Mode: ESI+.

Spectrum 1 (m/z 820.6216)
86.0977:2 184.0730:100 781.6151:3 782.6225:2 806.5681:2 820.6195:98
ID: ether phosphatidylcholine; PC O-40:6; C48H86NO7P; [M+H]+. Retention 15.0 min.
Annotated peaks: m/z 184.0730 C5H15NO4P+ | m/z 820.6195 precursor

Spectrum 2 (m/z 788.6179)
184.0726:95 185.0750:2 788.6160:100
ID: Ion C44H87NO8P+, likely [M+H]+ of C44H86NO8P; structure open. Class: Glycerophospholipids. Retention 15.3 min.
Annotated peaks: m/z 184.0726 C5H15NO4P+ | m/z 788.6160 precursor

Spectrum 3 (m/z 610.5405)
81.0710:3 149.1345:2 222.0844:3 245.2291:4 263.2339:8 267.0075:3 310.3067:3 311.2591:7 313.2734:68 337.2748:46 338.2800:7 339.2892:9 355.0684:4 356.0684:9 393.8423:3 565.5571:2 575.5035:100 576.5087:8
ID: DG 16:0_18:2, C37H68O5, [M+NH4]+; diacylglycerol by its class-specific fragments. Chain lengths come from the fragments; sn-positions and double-bond positions are open. Retention 15.0 min.
Annotated peaks: m/z 313.2734 C19H37O3+ | m/z 337.2748 C21H37O3+ | m/z 339.2892 C21H39O3+ | m/z 575.5035 C37H67O4+

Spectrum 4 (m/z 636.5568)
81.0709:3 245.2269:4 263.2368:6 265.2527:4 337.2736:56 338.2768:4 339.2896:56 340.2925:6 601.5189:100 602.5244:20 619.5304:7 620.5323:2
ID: Level 3: DG 18:1_18:2 | C39H70O5 | [M+NH4]+. Retention 15.2 min.
Annotated peaks: m/z 245.2269 C18H29+ | m/z 263.2368 C18H31O+ | m/z 337.2736 C21H37O3+ | m/z 339.2896 C21H39O3+ | m/z 601.5189 C39H69O4+ | m/z 619.5304 C39H71O5+

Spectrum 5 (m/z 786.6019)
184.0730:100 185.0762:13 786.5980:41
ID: The ion is C44H85NO8P+. Class: Glycerophospholipids. Retention 15.1 min.
Annotated peaks: m/z 184.0730 C5H15NO4P+ | m/z 786.5980 precursor

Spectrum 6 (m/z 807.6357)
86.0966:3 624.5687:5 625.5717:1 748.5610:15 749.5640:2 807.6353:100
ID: [M+Na]+ of SM 40:2;O2, C45H89N2O6P. Retention 15.3 min.
Annotated peaks: m/z 86.0966 C5H12N+ | m/z 748.5610 C42H80NNaO6P+ | m/z 807.6353 precursor

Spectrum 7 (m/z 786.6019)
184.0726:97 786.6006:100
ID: The ion is C44H85NO8P+. Class: Glycerophospholipids. Retention 14.5 min.
Annotated peaks: m/z 184.0726 C5H15NO4P+ | m/z 786.6006 precursor

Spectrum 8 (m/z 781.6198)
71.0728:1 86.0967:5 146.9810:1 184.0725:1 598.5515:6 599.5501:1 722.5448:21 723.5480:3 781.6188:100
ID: [M+Na]+ of SM 38:1;O2, C43H87N2O6P. Retention 15.0 min.
Annotated peaks: m/z 86.0967 C5H12N+ | m/z 146.9810 C2H5NaO4P+ | m/z 598.5515 C38H73NNaO2+ | m/z 722.5448 C40H78NNaO6P+ | m/z 781.6188 precursor

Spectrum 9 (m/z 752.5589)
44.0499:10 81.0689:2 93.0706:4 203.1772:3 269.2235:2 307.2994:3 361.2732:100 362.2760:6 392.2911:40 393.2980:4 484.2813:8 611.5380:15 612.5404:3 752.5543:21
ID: [M+H]+ of PE O-38:5, C43H78NO7P. Retention 14.5 min.
Annotated peaks: m/z 44.0499 C2H6N+ | m/z 361.2732 C23H37O3+ | m/z 392.2911 C20H43NO4P+ | m/z 393.2980 C24H41O4+ | m/z 484.2813 C25H43NO6P+ | m/z 611.5380 C41H71O3+ | m/z 752.5543 precursor

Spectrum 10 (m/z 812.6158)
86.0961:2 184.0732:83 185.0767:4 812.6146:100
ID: Ion C46H87NO8P+, likely [M+H]+ of C46H86NO8P; structure open. Class: Glycerophospholipids. Retention 14.8 min.
Annotated peaks: m/z 184.0732 C5H15NO4P+ | m/z 812.6146 precursor

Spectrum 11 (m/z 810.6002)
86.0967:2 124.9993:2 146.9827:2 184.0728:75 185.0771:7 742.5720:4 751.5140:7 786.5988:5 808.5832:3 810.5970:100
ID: The ion is C44H86NNaO8P+. Class: Glycerophospholipids. Retention 14.8 min.

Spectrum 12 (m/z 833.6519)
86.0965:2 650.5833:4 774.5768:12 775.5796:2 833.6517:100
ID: Ion C47H91N2NaO6P+, likely [M+Na]+ of C47H91N2O6P; structure open. Class: Sphingolipids. Retention 15.4 min.
Annotated peaks: m/z 86.0965 C5H12N+ | m/z 774.5768 C44H82NNaO6P+ | m/z 833.6517 precursor

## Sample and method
Organism or sample type: Homo sapiens
Mass spectrometer: 6545 Q-TOF LC/MS
Dose: 5 uL injection
Method: reversed-phase LC
Study: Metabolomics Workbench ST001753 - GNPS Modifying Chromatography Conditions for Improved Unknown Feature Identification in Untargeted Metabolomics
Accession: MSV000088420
